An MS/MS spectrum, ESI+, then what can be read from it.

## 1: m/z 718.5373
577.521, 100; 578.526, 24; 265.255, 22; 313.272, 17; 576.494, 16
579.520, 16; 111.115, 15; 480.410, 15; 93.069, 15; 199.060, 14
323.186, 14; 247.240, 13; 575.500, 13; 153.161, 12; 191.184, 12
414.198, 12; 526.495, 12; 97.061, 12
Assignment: PE 34:1, C39H76NO8P, [M+H]+; phosphatidylethanolamine by its class-specific fragments. It comes off at 6.4 min.
Peak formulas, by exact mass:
93.069 C7H9+
199.060 C9H11O5+
265.255 C18H33O+
313.272 C19H37O3+
323.186 C18H27O5+
577.521 C37H69O4+

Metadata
MS platform: maXis
This injection: run type: blank
Study: CF Strains ASM Media
